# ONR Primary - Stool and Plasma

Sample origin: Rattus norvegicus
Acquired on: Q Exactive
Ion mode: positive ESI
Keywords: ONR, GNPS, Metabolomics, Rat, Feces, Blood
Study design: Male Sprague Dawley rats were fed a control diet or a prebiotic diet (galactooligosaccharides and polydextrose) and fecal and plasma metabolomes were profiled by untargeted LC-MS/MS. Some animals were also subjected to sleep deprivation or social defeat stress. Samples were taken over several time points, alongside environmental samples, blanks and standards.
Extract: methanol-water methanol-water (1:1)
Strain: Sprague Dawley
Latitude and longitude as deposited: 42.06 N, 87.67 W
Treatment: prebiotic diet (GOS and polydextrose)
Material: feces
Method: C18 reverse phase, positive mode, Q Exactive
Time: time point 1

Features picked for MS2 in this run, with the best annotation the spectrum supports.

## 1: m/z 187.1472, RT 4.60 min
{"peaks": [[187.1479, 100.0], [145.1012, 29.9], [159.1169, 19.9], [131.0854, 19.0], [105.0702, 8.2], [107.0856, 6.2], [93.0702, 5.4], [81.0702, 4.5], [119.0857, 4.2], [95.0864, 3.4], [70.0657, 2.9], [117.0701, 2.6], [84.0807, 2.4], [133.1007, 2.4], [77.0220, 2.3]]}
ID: The ion is C14H19+. (p = 1.00).
Assigned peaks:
- 187.1479 C14H19+ (precursor)
- 159.1169 C12H15+ loss of C2H4
- 145.1012 C11H13+ loss of C3H6
- 133.1007 C10H13+ loss of C4H6
- 131.0854 C10H11+ loss of C4H8
- 119.0857 C9H11+ loss of C5H8
- 117.0701 C9H9+ loss of C5H10
- 107.0856 C8H11+ loss of C6H8
- 105.0702 C8H9+ loss of C6H10
- 95.0864 C7H11+ loss of C7H8
- 93.0702 C7H9+ loss of C7H10
- 81.0702 C6H9+

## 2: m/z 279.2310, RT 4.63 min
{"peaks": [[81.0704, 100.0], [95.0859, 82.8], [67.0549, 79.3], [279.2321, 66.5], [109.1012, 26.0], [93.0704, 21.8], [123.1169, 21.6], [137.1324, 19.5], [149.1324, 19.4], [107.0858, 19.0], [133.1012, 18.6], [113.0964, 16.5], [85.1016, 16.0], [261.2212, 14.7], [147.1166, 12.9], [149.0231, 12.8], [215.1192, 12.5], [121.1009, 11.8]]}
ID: Level 4: C18H31O2+.
Assigned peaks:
- 279.2321 C18H31O2+ (precursor)
- 261.2212 C18H29O+ loss of H2O
- 149.1324 C11H17+
- 147.1166 C11H15+
- 137.1324 C10H17+
- 133.1012 C10H13+
- 123.1169 C9H15+
- 121.1009 C9H13+
- 113.0964 C7H13O+
- 109.1012 C8H13+
- 107.0858 C8H11+
- 95.0859 C7H11+
- 93.0704 C7H9+
- 85.1016 C6H13+
- 81.0704 C6H9+
- 67.0549 C5H7+

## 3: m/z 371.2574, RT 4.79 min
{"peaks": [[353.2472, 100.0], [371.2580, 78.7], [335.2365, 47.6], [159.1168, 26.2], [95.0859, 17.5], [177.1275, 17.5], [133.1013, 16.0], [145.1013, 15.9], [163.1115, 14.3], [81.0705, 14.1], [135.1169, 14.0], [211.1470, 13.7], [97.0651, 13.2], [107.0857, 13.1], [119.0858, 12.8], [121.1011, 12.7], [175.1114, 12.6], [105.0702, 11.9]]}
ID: The ion is C24H35O3+. Class: Steroids and steroid derivatives. (p = 1.00).
Assigned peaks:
- 371.2580 C24H35O3+ (precursor)
- 353.2472 C24H33O2+ loss of H2O
- 335.2365 C24H31O+ loss of 2 H2O
- 177.1275 C12H17O+
- 175.1114 C12H15O+
- 163.1115 C11H15O+
- 159.1168 C12H15+
- 145.1013 C11H13+
- 135.1169 C10H15+
- 133.1013 C10H13+
- 121.1011 C9H13+
- 119.0858 C9H11+
- 107.0857 C8H11+
- 105.0702 C8H9+
- 97.0651 C6H9O+
- 95.0859 C7H11+
- 81.0705 C6H9+

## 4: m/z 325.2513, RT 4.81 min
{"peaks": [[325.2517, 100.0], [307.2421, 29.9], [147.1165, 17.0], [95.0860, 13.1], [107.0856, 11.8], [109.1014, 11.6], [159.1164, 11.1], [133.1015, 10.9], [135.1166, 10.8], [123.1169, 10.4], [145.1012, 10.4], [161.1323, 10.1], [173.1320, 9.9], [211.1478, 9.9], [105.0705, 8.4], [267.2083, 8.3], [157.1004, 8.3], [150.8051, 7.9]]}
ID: Best ion formula, uncertain: C23H33O+. (p = 0.81).
Assigned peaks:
- 325.2517 C23H33O+ (precursor)
- 307.2421 C23H31+ loss of H2O
- 211.1478 C16H19+
- 173.1320 C13H17+
- 161.1323 C12H17+
- 159.1164 C12H15+
- 157.1004 C12H13+
- 147.1165 C11H15+
- 145.1012 C11H13+
- 135.1166 C10H15+
- 133.1015 C10H13+
- 123.1169 C9H15+
- 109.1014 C8H13+
- 107.0856 C8H11+
- 105.0705 C8H9+
- 95.0860 C7H11+

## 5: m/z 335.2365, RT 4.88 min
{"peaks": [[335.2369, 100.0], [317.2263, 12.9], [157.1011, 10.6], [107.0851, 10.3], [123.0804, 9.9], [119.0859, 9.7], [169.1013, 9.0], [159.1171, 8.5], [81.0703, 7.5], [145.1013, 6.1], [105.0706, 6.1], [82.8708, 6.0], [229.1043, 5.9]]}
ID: Best ion formula, uncertain: C24H31O+. May be an in-source fragment. (p = 0.87).
Assigned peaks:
- 335.2369 C24H31O+ (precursor)
- 317.2263 C24H29+ loss of H2O
- 169.1013 C13H13+
- 159.1171 C12H15+
- 157.1011 C12H13+
- 145.1013 C11H13+
- 123.0804 C8H11O+
- 119.0859 C9H11+
- 107.0851 C8H11+
- 105.0706 C8H9+
- 81.0703 C6H9+

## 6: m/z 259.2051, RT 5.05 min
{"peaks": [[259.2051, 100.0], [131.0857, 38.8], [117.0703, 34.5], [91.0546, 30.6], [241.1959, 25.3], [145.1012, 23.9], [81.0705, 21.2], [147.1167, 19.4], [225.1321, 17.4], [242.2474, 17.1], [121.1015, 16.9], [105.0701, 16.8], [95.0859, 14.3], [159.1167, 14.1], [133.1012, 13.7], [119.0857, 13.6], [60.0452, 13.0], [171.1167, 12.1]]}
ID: The ion is C18H27O+. (p = 1.00).
Assigned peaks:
- 259.2051 C18H27O+ (precursor)
- 241.1959 C18H25+ loss of H2O
- 171.1167 C13H15+ loss of C5H12O
- 159.1167 C12H15+
- 147.1167 C11H15+
- 145.1012 C11H13+
- 133.1012 C10H13+
- 131.0857 C10H11+
- 121.1015 C9H13+
- 119.0857 C9H11+
- 117.0703 C9H9+
- 105.0701 C8H9+
- 95.0859 C7H11+
- 91.0546 C7H7+
- 81.0705 C6H9+

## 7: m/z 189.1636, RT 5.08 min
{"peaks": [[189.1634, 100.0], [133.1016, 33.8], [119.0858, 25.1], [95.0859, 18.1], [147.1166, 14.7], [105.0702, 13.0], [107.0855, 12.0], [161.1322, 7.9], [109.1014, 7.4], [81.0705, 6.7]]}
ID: The ion is C14H21+. (p = 1.00).
Assigned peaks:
- 189.1634 C14H21+ (precursor)
- 161.1322 C12H17+ loss of C2H4
- 147.1166 C11H15+ loss of C3H6
- 133.1016 C10H13+ loss of C4H8
- 119.0858 C9H11+ loss of C5H10
- 109.1014 C8H13+ loss of C6H8
- 107.0855 C8H11+ loss of C6H10
- 105.0702 C8H9+ loss of C6H12
- 95.0859 C7H11+ loss of C7H10
- 81.0705 C6H9+

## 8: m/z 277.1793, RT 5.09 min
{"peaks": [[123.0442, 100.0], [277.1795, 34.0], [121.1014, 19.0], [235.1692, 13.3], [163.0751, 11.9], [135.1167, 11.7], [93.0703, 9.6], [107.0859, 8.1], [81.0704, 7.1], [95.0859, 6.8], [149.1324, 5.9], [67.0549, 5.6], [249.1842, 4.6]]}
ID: The ion is C17H25O3+. (p = 0.99).
Assigned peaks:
- 277.1795 C17H25O3+ (precursor)
- 249.1842 C16H25O2+ loss of CO
- 235.1692 C15H23O2+ loss of C2H2O
- 163.0751 C10H11O2+
- 149.1324 C11H17+
- 135.1167 C10H15+
- 123.0442 C7H7O2+
- 121.1014 C9H13+
- 107.0859 C8H11+
- 95.0859 C7H11+
- 93.0703 C7H9+
- 81.0704 C6H9+
- 67.0549 C5H7+

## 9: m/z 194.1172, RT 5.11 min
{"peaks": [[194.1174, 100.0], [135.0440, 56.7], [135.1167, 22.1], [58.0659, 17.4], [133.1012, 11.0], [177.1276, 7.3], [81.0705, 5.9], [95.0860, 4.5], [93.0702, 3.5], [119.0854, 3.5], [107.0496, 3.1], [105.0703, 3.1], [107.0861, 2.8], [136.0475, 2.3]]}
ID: The ion is C11H16NO2+. (p = 1.00).
Possible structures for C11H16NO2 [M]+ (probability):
- (4-carboxyphenyl)methyl-trimethylazanium, C[N+](C)(C)Cc1ccc(C(=O)O)cc1, p=0.30
- something else, p=0.70
Assigned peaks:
- 194.1174 C11H16NO2+ (precursor)
- 135.1167 C10H15+ loss of CHNO2
- 135.0440 C8H7O2+ loss of C3H9N
- 133.1012 C10H13+ loss of CH3NO2
- 119.0854 C9H11+ loss of C2H5NO2
- 107.0861 C8H11+ loss of C3H5NO2
- 107.0496 C7H7O+ loss of C4H9NO
- 105.0703 C8H9+ loss of C3H7NO2
- 95.0860 C7H11+ loss of C4H5NO2
- 93.0702 C7H9+
- 81.0705 C6H9+
- 58.0659 C3H8N+

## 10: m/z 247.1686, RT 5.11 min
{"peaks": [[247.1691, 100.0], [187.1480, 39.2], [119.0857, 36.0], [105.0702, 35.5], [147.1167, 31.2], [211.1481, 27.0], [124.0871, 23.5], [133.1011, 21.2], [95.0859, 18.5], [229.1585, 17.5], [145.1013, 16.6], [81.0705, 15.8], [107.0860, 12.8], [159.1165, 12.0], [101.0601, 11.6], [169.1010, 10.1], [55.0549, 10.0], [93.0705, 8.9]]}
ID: The ion is C16H23O2+. (p = 1.00).
Assigned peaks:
- 247.1691 C16H23O2+ (precursor)
- 229.1585 C16H21O+ loss of H2O
- 211.1481 C16H19+ loss of 2 H2O
- 187.1480 C14H19+ loss of C2H4O2
- 169.1010 C13H13+ loss of C3H10O2
- 159.1165 C12H15+ loss of C4H8O2
- 147.1167 C11H15+
- 145.1013 C11H13+
- 133.1011 C10H13+
- 119.0857 C9H11+
- 107.0860 C8H11+
- 105.0702 C8H9+
- 101.0601 C5H9O2+
- 95.0859 C7H11+
- 93.0705 C7H9+
- 81.0705 C6H9+
- 55.0549 C4H7+

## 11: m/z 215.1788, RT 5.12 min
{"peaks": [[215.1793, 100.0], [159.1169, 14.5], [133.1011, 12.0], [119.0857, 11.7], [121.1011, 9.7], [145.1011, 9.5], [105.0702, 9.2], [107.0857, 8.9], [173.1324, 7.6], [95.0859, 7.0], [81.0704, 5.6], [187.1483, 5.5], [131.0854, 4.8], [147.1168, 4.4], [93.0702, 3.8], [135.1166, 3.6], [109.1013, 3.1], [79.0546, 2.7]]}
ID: The ion is C16H23+. (p = 1.00).
Assigned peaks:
- 215.1793 C16H23+ (precursor)
- 187.1483 C14H19+ loss of C2H4
- 173.1324 C13H17+ loss of C3H6
- 159.1169 C12H15+ loss of C4H8
- 147.1168 C11H15+ loss of C5H8
- 145.1011 C11H13+ loss of C5H10
- 135.1166 C10H15+ loss of C6H8
- 133.1011 C10H13+ loss of C6H10
- 131.0854 C10H11+ loss of C6H12
- 121.1011 C9H13+ loss of C7H10
- 119.0857 C9H11+ loss of C7H12
- 109.1013 C8H13+
- 107.0857 C8H11+
- 105.0702 C8H9+
- 95.0859 C7H11+
- 93.0702 C7H9+
- 81.0704 C6H9+
- 79.0546 C6H7+

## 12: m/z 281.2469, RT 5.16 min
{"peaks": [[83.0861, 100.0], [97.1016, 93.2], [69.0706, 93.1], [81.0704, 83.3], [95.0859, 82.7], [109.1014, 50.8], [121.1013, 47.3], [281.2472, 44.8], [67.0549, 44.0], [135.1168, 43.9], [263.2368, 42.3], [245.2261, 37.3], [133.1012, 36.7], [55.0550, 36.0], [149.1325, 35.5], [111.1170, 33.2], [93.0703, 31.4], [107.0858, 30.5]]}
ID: The ion is C18H33O2+. Class: Fatty Acyls. (p = 1.00).
Assigned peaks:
- 281.2472 C18H33O2+ (precursor)
- 263.2368 C18H31O+ loss of H2O
- 245.2261 C18H29+ loss of 2 H2O
- 149.1325 C11H17+
- 135.1168 C10H15+
- 133.1012 C10H13+
- 121.1013 C9H13+
- 111.1170 C8H15+
- 109.1014 C8H13+
- 107.0858 C8H11+
- 97.1016 C7H13+
- 95.0859 C7H11+
- 93.0703 C7H9+
- 83.0861 C6H11+
- 81.0704 C6H9+
- 69.0706 C5H9+
- 67.0549 C5H7+
- 55.0550 C4H7+

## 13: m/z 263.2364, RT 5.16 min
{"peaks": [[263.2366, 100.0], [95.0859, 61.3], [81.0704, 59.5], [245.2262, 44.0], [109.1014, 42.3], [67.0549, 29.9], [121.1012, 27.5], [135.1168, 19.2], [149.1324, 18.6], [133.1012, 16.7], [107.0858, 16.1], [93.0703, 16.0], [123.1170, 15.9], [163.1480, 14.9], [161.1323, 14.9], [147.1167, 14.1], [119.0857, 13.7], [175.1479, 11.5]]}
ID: The ion is C18H31O+. Class: Fatty Acyls. (p = 1.00).
Assigned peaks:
- 263.2366 C18H31O+ (precursor)
- 245.2262 C18H29+ loss of H2O
- 175.1479 C13H19+ loss of C5H12O
- 163.1480 C12H19+
- 161.1323 C12H17+
- 149.1324 C11H17+
- 147.1167 C11H15+
- 135.1168 C10H15+
- 133.1012 C10H13+
- 123.1170 C9H15+
- 121.1012 C9H13+
- 119.0857 C9H11+
- 109.1014 C8H13+
- 107.0858 C8H11+
- 95.0859 C7H11+
- 93.0703 C7H9+
- 81.0704 C6H9+
- 67.0549 C5H7+

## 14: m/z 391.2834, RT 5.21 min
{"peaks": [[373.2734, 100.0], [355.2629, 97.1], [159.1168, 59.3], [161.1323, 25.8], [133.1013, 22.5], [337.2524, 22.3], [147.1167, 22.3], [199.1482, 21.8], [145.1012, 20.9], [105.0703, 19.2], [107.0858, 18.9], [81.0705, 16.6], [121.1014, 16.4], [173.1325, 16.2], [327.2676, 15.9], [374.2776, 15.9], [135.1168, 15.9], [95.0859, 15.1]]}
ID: Likely formula C24H38O4 ([M+H]+, ion C24H39O4+). Class: Steroids and steroid derivatives. (p = 0.81).
Possible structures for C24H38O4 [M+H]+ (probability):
- CC(CCC(=O)O)C1CCC2C3CC(=O)C4CC(O)CCC4(C)C3CCC12C, p=0.09
- 3beta,7beta-Dihydroxychol-5-en-24-oic Acid, CC(CCC(=O)O)C1CCC2C3C(O)C=C4CC(O)CCC4(C)C3CCC12C, p=0.05
- something else, p=0.86
Assigned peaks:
- 373.2734 C24H37O3+ loss of H2O
- 355.2629 C24H35O2+ loss of 2 H2O
- 337.2524 C24H33O+ loss of 3 H2O
- 327.2676 C23H35O+ loss of CH2O2 + H2O
- 199.1482 C15H19+
- 173.1325 C13H17+
- 161.1323 C12H17+
- 159.1168 C12H15+
- 147.1167 C11H15+
- 145.1012 C11H13+
- 135.1168 C10H15+
- 133.1013 C10H13+
- 121.1014 C9H13+
- 107.0858 C8H11+
- 105.0703 C8H9+
- 95.0859 C7H11+
- 81.0705 C6H9+

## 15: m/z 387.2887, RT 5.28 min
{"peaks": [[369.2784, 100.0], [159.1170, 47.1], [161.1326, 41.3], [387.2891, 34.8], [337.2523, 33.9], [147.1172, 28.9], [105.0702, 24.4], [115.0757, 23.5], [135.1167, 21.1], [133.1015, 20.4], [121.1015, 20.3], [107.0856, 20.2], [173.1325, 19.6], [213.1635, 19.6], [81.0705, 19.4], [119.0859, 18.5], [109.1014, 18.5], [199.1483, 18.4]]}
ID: The ion is C25H39O3+. (p = 1.00).
Assigned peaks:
- 387.2891 C25H39O3+ (precursor)
- 369.2784 C25H37O2+ loss of H2O
- 337.2523 C24H33O+ loss of CH6O2
- 213.1635 C16H21+
- 199.1483 C15H19+
- 173.1325 C13H17+
- 161.1326 C12H17+
- 159.1170 C12H15+
- 147.1172 C11H15+
- 135.1167 C10H15+
- 133.1015 C10H13+
- 121.1015 C9H13+
- 119.0859 C9H11+
- 115.0757 C6H11O2+
- 109.1014 C8H13+
- 107.0856 C8H11+
- 105.0702 C8H9+
- 81.0705 C6H9+

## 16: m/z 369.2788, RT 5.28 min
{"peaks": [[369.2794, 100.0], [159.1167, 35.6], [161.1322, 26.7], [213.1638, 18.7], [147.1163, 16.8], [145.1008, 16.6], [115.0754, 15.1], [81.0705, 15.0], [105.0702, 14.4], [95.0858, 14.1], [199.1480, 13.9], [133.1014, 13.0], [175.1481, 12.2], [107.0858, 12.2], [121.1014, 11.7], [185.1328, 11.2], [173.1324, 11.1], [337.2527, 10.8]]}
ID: The ion is C25H37O2+. Class: Steroids and steroid derivatives. (p = 1.00).
Assigned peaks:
- 369.2794 C25H37O2+ (precursor)
- 337.2527 C24H33O+ loss of CH4O
- 213.1638 C16H21+
- 199.1480 C15H19+
- 185.1328 C14H17+
- 175.1481 C13H19+
- 173.1324 C13H17+
- 161.1322 C12H17+
- 159.1167 C12H15+
- 147.1163 C11H15+
- 145.1008 C11H13+
- 133.1014 C10H13+
- 121.1014 C9H13+
- 115.0754 C6H11O2+
- 107.0858 C8H11+
- 105.0702 C8H9+
- 95.0858 C7H11+
- 81.0705 C6H9+

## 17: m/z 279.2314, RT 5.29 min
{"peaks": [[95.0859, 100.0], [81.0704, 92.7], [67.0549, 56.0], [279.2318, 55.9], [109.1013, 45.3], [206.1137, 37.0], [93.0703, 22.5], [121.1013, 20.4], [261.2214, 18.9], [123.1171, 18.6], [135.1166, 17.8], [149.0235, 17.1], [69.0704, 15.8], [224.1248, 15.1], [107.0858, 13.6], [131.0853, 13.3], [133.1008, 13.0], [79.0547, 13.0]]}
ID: The ion is C18H31O2+. Class: Fatty Acyls. (p = 1.00).
Assigned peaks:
- 279.2318 C18H31O2+ (precursor)
- 261.2214 C18H29O+ loss of H2O
- 135.1166 C10H15+
- 133.1008 C10H13+
- 131.0853 C10H11+
- 123.1171 C9H15+
- 121.1013 C9H13+
- 109.1013 C8H13+
- 107.0858 C8H11+
- 95.0859 C7H11+
- 93.0703 C7H9+
- 81.0704 C6H9+
- 79.0547 C6H7+
- 69.0704 C5H9+
- 67.0549 C5H7+

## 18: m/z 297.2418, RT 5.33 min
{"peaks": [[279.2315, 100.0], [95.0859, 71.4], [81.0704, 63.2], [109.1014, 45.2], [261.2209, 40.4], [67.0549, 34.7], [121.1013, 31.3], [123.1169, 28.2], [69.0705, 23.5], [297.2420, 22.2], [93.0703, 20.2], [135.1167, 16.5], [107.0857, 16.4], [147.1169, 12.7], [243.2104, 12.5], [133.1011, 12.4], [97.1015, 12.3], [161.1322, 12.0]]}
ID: The ion is C18H33O3+. (p = 1.00).
Assigned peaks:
- 297.2420 C18H33O3+ (precursor)
- 279.2315 C18H31O2+ loss of H2O
- 261.2209 C18H29O+ loss of 2 H2O
- 243.2104 C18H27+ loss of 3 H2O
- 161.1322 C12H17+
- 147.1169 C11H15+
- 135.1167 C10H15+
- 133.1011 C10H13+
- 123.1169 C9H15+
- 121.1013 C9H13+
- 109.1014 C8H13+
- 107.0857 C8H11+
- 97.1015 C7H13+
- 95.0859 C7H11+
- 93.0703 C7H9+
- 81.0704 C6H9+
- 69.0705 C5H9+
- 67.0549 C5H7+

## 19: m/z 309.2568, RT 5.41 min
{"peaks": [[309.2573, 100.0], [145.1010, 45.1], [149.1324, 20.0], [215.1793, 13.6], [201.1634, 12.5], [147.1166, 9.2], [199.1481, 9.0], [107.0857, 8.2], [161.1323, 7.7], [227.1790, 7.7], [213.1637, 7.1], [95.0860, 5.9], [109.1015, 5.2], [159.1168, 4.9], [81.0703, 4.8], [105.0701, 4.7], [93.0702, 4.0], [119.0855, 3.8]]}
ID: The ion is C23H33+. May be an in-source fragment. (p = 0.95).
Assigned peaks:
- 309.2573 C23H33+ (precursor)
- 227.1790 C17H23+ loss of C6H10
- 215.1793 C16H23+ loss of C7H10
- 213.1637 C16H21+ loss of C7H12
- 201.1634 C15H21+
- 199.1481 C15H19+
- 161.1323 C12H17+
- 159.1168 C12H15+
- 149.1324 C11H17+
- 147.1166 C11H15+
- 145.1010 C11H13+
- 119.0855 C9H11+
- 109.1015 C8H13+
- 107.0857 C8H11+
- 105.0701 C8H9+
- 95.0860 C7H11+
- 93.0702 C7H9+
- 81.0703 C6H9+

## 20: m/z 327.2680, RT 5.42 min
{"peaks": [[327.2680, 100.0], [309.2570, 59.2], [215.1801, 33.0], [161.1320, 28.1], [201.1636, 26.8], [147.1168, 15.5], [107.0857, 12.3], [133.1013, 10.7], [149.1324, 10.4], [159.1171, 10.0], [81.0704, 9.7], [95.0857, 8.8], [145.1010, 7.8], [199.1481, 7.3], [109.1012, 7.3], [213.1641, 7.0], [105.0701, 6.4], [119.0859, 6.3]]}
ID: The ion is C23H35O+. Class: Steroids and steroid derivatives. (p = 1.00).
Possible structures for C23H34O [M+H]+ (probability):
- C=C1C=CCC23CCC4C(CCC5CC(O)CCC54C)C2CCC13, p=0.07
- C#CC(C)C1CCC2C3CC=C4CC(O)CCC4(C)C3CCC12C, p=0.06
- CC1CC(O)CC2CCC3=C4CCC5CCCCC5C4=CCC3C12, p=0.03
- something else, p=0.84
Assigned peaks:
- 327.2680 C23H35O+ (precursor)
- 309.2570 C23H33+ loss of H2O
- 215.1801 C16H23+
- 213.1641 C16H21+
- 201.1636 C15H21+
- 199.1481 C15H19+
- 161.1320 C12H17+
- 159.1171 C12H15+
- 149.1324 C11H17+
- 147.1168 C11H15+
- 145.1010 C11H13+
- 133.1013 C10H13+
- 119.0859 C9H11+
- 109.1012 C8H13+
- 107.0857 C8H11+
- 105.0701 C8H9+
- 95.0857 C7H11+
- 81.0704 C6H9+

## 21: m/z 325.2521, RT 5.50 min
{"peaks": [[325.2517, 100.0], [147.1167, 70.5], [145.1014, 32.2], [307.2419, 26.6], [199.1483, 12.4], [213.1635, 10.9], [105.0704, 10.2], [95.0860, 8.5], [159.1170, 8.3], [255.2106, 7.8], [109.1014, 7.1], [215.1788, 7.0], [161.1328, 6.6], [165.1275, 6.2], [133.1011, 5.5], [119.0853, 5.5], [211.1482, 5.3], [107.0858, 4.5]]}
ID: The ion is C23H33O+. (p = 0.99).
Assigned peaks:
- 325.2517 C23H33O+ (precursor)
- 307.2419 C23H31+ loss of H2O
- 255.2106 C19H27+ loss of C4H6O
- 215.1788 C16H23+
- 213.1635 C16H21+
- 211.1482 C16H19+
- 199.1483 C15H19+
- 165.1275 C11H17O+
- 161.1328 C12H17+
- 159.1170 C12H15+
- 147.1167 C11H15+
- 145.1014 C11H13+
- 133.1011 C10H13+
- 119.0853 C9H11+
- 109.1014 C8H13+
- 107.0858 C8H11+
- 105.0704 C8H9+
- 95.0860 C7H11+

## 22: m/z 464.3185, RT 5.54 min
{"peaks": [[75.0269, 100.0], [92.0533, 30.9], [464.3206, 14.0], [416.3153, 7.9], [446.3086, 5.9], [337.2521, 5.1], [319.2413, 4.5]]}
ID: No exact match. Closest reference: a known compound, CSCCNC1CCC2(C)C(C1)CC(O)C1C2CC(O)C2(C)C(C(C)CCC(=O)O)CCC12 ([M+H]+ 482.3299), shifted by -18.0106 (-H2O). Ion formula C27H46NO3S+. The link is tentative.
Assigned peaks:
- 464.3206 C27H46NO3S+ (precursor)
- 446.3086 C27H44NO2S+ loss of H2O
- 337.2521 C24H33O+
- 319.2413 C24H31+
- 92.0533 C3H10NS+
- 75.0269 C3H7S+

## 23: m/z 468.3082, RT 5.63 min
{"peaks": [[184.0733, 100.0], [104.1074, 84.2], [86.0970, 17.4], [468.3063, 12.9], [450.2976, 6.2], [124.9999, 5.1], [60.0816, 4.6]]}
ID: Fragments are those of a lysophosphatidylcholine. Mass fits LPC 14:0, C22H46NO7P, as [M+H]+. The spectrum gives chain length, not branching or attachment site.
Assigned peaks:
- 468.3063 C22H47NO7P+ (precursor)
- 450.2976 C22H45NO6P+ loss of H2O
- 184.0733 C5H15NO4P+
- 124.9999 C2H6O4P+
- 104.1074 C5H14NO+
- 86.0970 C5H12N+
- 60.0816 C3H10N+

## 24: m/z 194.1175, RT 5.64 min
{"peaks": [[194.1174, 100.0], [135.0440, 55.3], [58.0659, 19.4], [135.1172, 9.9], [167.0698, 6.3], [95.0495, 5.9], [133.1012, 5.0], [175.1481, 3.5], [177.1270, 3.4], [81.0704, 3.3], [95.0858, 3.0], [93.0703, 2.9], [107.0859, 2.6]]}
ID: The ion is C11H16NO2+. (p = 1.00).
Possible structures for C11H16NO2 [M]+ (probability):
- (4-carboxyphenyl)methyl-trimethylazanium, C[N+](C)(C)Cc1ccc(C(=O)O)cc1, p=0.30
- something else, p=0.70
Assigned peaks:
- 194.1174 C11H16NO2+ (precursor)
- 135.1172 C10H15+ loss of CHNO2
- 135.0440 C8H7O2+ loss of C3H9N
- 133.1012 C10H13+ loss of CH3NO2
- 107.0859 C8H11+ loss of C3H5NO2
- 95.0858 C7H11+ loss of C4H5NO2
- 95.0495 C6H7O+ loss of C5H9NO
- 93.0703 C7H9+
- 81.0704 C6H9+
- 58.0659 C3H8N+

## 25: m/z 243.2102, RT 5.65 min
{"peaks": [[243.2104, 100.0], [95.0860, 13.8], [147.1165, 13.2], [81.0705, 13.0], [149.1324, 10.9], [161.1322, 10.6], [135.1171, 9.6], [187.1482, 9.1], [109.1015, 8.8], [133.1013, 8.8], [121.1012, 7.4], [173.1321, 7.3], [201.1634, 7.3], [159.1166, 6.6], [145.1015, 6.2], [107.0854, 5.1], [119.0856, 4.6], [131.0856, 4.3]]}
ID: The ion is C18H27+. (p = 1.00).
Assigned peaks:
- 243.2104 C18H27+ (precursor)
- 201.1634 C15H21+ loss of C3H6
- 187.1482 C14H19+ loss of C4H8
- 173.1321 C13H17+ loss of C5H10
- 161.1322 C12H17+ loss of C6H10
- 159.1166 C12H15+ loss of C6H12
- 149.1324 C11H17+ loss of C7H10
- 147.1165 C11H15+ loss of C7H12
- 145.1015 C11H13+ loss of C7H14
- 135.1171 C10H15+
- 133.1013 C10H13+
- 131.0856 C10H11+
- 121.1012 C9H13+
- 119.0856 C9H11+
- 109.1015 C8H13+
- 107.0854 C8H11+
- 95.0860 C7H11+
- 81.0705 C6H9+

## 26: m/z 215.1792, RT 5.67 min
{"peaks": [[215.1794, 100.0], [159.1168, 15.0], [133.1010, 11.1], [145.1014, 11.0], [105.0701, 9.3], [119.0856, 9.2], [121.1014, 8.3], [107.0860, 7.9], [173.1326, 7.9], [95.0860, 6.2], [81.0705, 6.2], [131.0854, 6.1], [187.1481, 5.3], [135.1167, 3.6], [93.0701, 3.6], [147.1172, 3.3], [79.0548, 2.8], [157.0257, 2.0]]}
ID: The ion is C16H23+. (p = 1.00).
Assigned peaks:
- 215.1794 C16H23+ (precursor)
- 187.1481 C14H19+ loss of C2H4
- 173.1326 C13H17+ loss of C3H6
- 159.1168 C12H15+ loss of C4H8
- 147.1172 C11H15+ loss of C5H8
- 145.1014 C11H13+ loss of C5H10
- 135.1167 C10H15+ loss of C6H8
- 133.1010 C10H13+ loss of C6H10
- 131.0854 C10H11+ loss of C6H12
- 121.1014 C9H13+ loss of C7H10
- 119.0856 C9H11+ loss of C7H12
- 107.0860 C8H11+
- 105.0701 C8H9+
- 95.0860 C7H11+
- 93.0701 C7H9+
- 81.0705 C6H9+
- 79.0548 C6H7+

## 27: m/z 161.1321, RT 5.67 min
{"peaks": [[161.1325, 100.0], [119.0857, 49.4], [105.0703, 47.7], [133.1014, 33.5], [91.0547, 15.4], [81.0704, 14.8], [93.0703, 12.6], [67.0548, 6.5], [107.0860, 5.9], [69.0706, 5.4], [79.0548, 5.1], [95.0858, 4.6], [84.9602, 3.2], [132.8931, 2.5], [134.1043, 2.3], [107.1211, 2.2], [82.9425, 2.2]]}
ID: The ion is C12H17+. (p = 0.99).
Assigned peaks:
- 161.1325 C12H17+ (precursor)
- 133.1014 C10H13+ loss of C2H4
- 119.0857 C9H11+ loss of C3H6
- 107.0860 C8H11+ loss of C4H6
- 105.0703 C8H9+ loss of C4H8
- 95.0858 C7H11+ loss of C5H6
- 93.0703 C7H9+ loss of C5H8
- 91.0547 C7H7+ loss of C5H10
- 81.0704 C6H9+ loss of C6H8
- 79.0548 C6H7+ loss of C6H10
- 69.0706 C5H9+ loss of C7H8
- 67.0548 C5H7+ loss of C7H10

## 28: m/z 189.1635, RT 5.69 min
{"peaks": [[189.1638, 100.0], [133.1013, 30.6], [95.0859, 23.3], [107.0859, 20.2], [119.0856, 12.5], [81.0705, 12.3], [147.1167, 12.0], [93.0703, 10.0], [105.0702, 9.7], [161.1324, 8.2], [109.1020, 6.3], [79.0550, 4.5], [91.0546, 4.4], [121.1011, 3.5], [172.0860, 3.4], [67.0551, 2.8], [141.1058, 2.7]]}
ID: The ion is C14H21+. (p = 1.00).
Assigned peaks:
- 189.1638 C14H21+ (precursor)
- 161.1324 C12H17+ loss of C2H4
- 147.1167 C11H15+ loss of C3H6
- 133.1013 C10H13+ loss of C4H8
- 121.1011 C9H13+ loss of C5H8
- 119.0856 C9H11+ loss of C5H10
- 109.1020 C8H13+ loss of C6H8
- 107.0859 C8H11+ loss of C6H10
- 105.0702 C8H9+ loss of C6H12
- 95.0859 C7H11+ loss of C7H10
- 93.0703 C7H9+ loss of C7H12
- 91.0546 C7H7+ loss of C7H14
- 81.0705 C6H9+
- 79.0550 C6H7+
- 67.0551 C5H7+

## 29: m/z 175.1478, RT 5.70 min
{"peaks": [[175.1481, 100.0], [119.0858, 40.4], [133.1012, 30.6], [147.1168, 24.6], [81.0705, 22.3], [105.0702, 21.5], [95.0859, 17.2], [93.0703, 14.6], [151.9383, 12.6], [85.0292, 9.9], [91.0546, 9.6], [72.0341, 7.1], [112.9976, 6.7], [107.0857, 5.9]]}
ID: The ion is C13H19+. (p = 1.00).
Assigned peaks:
- 175.1481 C13H19+ (precursor)
- 147.1168 C11H15+ loss of C2H4
- 133.1012 C10H13+ loss of C3H6
- 119.0858 C9H11+ loss of C4H8
- 107.0857 C8H11+ loss of C5H8
- 105.0702 C8H9+ loss of C5H10
- 95.0859 C7H11+ loss of C6H8
- 93.0703 C7H9+ loss of C6H10
- 91.0546 C7H7+ loss of C6H12
- 81.0705 C6H9+ loss of C7H10
